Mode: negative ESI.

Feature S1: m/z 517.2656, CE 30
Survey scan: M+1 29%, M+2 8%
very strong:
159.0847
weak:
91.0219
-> Formula C26H46O6S2 ([M-H]-), rings plus double bonds: 4. No structure assigned. It comes off at 406 s.
Assigned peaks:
  91.0219 C3H7OS-
  159.0847 C8H15OS-

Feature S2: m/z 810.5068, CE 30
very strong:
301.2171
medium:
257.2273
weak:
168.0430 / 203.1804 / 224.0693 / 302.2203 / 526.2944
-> Likely formula C47H74NO8P ([M-H]-, ion C47H73NO8P-). Class: Glycerophospholipids. It comes off at 400 s.
Chance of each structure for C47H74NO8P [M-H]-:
  CCC=CCC=CCC=CCC=CCC=CCCCC(=O)OCC(COP(=O)(O)OCCN(C)C)OC(=O)CCCC=CCC=CCC=CCC=CCC=CCC: 0.30
  other: 0.70
Assigned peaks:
  168.0430 C4H11NO4P-
  203.1804 C15H23-
  224.0693 C7H15NO5P-
  257.2273 C19H29-
  301.2171 C20H29O2-
  526.2944 C27H45NO7P-

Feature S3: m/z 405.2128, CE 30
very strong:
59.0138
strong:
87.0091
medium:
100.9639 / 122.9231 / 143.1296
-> Ion formula C19H33O9-; adduct and structure open. This ion alone may not settle the call. It comes off at 341 s.
Assigned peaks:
  59.0138 C2H3O2-
  87.0091 C3H3O3-

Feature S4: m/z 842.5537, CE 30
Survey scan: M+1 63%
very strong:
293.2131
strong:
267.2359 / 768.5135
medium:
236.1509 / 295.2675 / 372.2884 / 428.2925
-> Ion formula C45H81NO11P-; adduct and structure open. Class: Glycerophospholipids. It comes off at 348 s.
Assigned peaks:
  236.1509 C10H22NO5-
  293.2131 C18H29O3-
  428.2925 C23H43NO4P-

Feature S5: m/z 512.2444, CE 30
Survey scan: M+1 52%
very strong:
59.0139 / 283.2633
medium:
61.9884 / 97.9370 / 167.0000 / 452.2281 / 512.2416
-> No annotation. It comes off at 375 s.

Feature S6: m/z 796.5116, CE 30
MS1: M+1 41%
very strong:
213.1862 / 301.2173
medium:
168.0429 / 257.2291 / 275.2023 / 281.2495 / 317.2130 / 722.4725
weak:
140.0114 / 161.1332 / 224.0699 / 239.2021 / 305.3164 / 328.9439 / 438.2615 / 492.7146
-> Lipid: PC 13:0_20:5 (C41H72NO8P, [M+CH3COO]-). It comes off at 381 s.
Assigned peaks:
  140.0114 C2H7NO4P-
  161.1332 C12H17-
  168.0429 C4H11NO4P-
  213.1862 C13H25O2-
  224.0699 C7H15NO5P-
  239.2021 C15H27O2-
  275.2023 C18H27O2-
  281.2495 C18H33O2-
  301.2173 C20H29O2-
  317.2130 C20H29O3-
  438.2615 C20H41NO7P-

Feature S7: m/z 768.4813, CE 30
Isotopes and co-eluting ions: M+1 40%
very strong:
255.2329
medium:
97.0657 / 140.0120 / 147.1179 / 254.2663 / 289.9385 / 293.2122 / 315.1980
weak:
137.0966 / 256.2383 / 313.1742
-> Likely formula C41H72NO10P ([M-H]-, ion C41H71NO10P-). Class: Glycerophospholipids. It comes off at 341 s.
Chance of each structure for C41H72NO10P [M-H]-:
  CCCCCCCCCCCCCCCC(=O)OCC(COP(=O)(O)OCCN)OC(=O)CCCC=CCC1C=CC(=O)C1C=CC(O)CCCCC: 0.19
  other: 0.81
Assigned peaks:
  97.0657 C6H9O-
  137.0966 C9H13O-
  140.0120 C2H7NO4P-
  147.1179 C11H15-
  255.2329 C16H31O2-
  293.2122 C18H29O3-

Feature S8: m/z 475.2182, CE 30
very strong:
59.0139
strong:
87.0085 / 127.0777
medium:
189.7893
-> Ion formula C22H35O11-; adduct and structure open. This ion alone may not settle the call. It comes off at 357 s.
Assigned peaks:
  59.0139 C2H3O2-
  87.0085 C3H3O3-

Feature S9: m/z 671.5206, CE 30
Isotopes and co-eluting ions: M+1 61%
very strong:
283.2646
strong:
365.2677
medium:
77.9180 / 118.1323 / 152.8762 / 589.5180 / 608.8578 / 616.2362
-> No confident match or formula. It comes off at 380 s.

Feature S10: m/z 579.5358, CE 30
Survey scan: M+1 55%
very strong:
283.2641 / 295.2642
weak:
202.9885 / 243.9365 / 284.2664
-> Ion formula C37H71O4-; adduct and structure open. It comes off at 349 s.
Assigned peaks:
  283.2641 C18H35O2-
  295.2642 C19H35O2-

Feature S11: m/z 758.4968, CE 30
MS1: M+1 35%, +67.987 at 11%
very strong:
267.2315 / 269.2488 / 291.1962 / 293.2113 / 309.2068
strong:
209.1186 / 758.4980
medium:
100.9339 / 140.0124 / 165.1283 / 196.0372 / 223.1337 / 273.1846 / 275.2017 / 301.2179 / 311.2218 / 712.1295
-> Likely formula C40H74NO10P ([M-H]-, ion C40H73NO10P-). It comes off at 352 s.
Assigned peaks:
  140.0124 C2H7NO4P-
  165.1283 C11H17O-
  196.0372 C5H11NO5P-
  209.1186 C12H17O3-
  223.1337 C13H19O3-
  269.2488 C17H33O2-
  275.2017 C18H27O2-
  291.1962 C18H27O3-
  293.2113 C18H29O3-
  301.2179 C20H29O2-
  309.2068 C18H29O4-
  311.2218 C18H31O4-
  758.4980 precursor

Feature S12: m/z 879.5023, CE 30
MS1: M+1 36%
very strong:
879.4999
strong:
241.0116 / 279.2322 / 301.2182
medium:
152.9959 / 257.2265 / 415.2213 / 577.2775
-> [M-H]- of PI 18:2_20:5, C47H77O13P (rule-based lipid annotation). It comes off at 382 s.
Assigned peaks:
  152.9959 C3H6O5P-
  241.0116 C6H10O8P-
  257.2265 C19H29-
  279.2322 C18H31O2-
  301.2182 C20H29O2-
  577.2775 C27H46O11P-
  879.4999 precursor

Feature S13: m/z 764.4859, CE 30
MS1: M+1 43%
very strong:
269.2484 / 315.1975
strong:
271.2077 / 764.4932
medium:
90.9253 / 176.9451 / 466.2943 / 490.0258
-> No annotation. It comes off at 372 s.

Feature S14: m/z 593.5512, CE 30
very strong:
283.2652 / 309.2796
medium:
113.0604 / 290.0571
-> Ion formula C38H73O4-; adduct and structure open. Class: Fatty Acyls. It comes off at 380 s.
Assigned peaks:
  113.0604 C6H9O2-
  309.2796 C20H37O2-

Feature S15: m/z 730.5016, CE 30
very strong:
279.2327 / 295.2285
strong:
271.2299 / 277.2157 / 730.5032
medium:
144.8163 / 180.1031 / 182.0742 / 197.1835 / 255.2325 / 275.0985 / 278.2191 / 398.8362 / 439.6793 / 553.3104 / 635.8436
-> Ion formula C39H73NO9P-; adduct and structure open. Class: Glycerophospholipids. It comes off at 379 s.
Assigned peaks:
  180.1031 C10H14NO2-
  255.2325 C16H31O2-
  271.2299 C19H29N-•
  279.2327 C18H31O2-
  295.2285 C18H31O3-
  730.5032 precursor

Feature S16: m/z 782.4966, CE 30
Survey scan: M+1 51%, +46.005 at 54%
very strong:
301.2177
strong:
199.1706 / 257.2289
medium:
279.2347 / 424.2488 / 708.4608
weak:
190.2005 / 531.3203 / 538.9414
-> Fragments are those of a phosphatidylcholine. Mass fits PC 12:0_20:5, C40H70NO8P, as [M+CH3COO]-. Chain lengths come from the fragments; sn-positions and double-bond positions are open. It comes off at 353 s.
Assigned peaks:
  199.1706 C12H23O2-
  301.2177 C20H29O2-
  424.2488 C26H34NO4-
  708.4608 C39H67NO8P- loss of C3H6O2

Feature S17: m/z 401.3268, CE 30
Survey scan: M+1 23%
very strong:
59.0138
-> Best ion formula, uncertain: C23H45O5-. It comes off at 381 s.
Assigned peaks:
  59.0138 C2H3O2-

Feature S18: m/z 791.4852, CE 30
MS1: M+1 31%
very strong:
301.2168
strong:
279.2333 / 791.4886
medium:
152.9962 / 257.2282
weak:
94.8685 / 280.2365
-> Fragments are those of a phosphatidylglycerol (or its isomer BMP). Mass fits PG 18:2_20:5, C44H73O10P, as [M-H]-. It comes off at 401 s.
Assigned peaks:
  152.9962 C3H6O5P-
  257.2282 C19H29-
  279.2333 C18H31O2-
  301.2168 C20H29O2-
  791.4886 precursor

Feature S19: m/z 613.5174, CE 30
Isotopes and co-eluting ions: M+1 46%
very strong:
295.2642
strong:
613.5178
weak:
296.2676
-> Ion formula C38H70NaO4-; adduct and structure open. This ion alone may not settle the call. It comes off at 351 s.
Assigned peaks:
  295.2642 C19H35O2-
  613.5178 precursor

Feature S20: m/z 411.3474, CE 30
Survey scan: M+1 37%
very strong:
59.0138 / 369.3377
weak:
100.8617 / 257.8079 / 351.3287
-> Likely formula C25H48O4 ([M-H]-, ion C25H47O4-). Class: Fatty Acyls. It comes off at 380 s.
Chance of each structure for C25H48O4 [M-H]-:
  9-acetyloxytricosanoic acid, CCCCCCCCCCCCCCC(CCCCCCCC(=O)O)OC(C)=O: 0.07
  2-acetyloxytricosanoic acid, CCCCCCCCCCCCCCCCCCCCCC(OC(C)=O)C(=O)O: 0.07
  2-acetyloxy-21-methyldocosanoic acid, CC(=O)OC(CCCCCCCCCCCCCCCCCCC(C)C)C(=O)O: 0.05
  other: 0.81
Assigned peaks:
  59.0138 C2H3O2-
  369.3377 C23H45O3- loss of C2H2O

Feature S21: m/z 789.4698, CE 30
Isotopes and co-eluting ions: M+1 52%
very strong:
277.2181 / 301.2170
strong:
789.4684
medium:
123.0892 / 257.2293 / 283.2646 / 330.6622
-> Likely formula C44H71O10P ([M-H]-, ion C44H70O10P-). Class: Glycerophospholipids. It comes off at 357 s.
Assigned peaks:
  277.2181 C18H29O2-
  283.2646 C18H35O2-
  301.2170 C20H29O2-
  789.4684 precursor

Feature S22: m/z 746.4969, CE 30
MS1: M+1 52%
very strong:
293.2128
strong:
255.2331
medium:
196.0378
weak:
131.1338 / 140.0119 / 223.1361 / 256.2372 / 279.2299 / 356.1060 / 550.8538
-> Lipid PE 34:2;O2 (C39H74NO10P, [M-H]-); chains and positions are not fixed. It comes off at 369 s.
Assigned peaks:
  140.0119 C2H7NO4P-
  196.0378 C5H11NO5P-
  255.2331 C16H31O2-
  293.2128 C18H29O3-
  356.1060 C19H19NO4P-

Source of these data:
Source: Caenorhabditis elegans
Mass spectrometer: Thermo Orbitrap ID-X Tribrid
Preparation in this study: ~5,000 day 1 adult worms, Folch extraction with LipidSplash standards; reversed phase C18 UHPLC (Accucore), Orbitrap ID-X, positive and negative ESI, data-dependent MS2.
Sample metadata: material: whole worms (day 1 adults); time: day 1 adult; medium: NGM plates with OP50, 51 mM NaCl; method: negative mode lipidomics, C18; genotype: wild type
Data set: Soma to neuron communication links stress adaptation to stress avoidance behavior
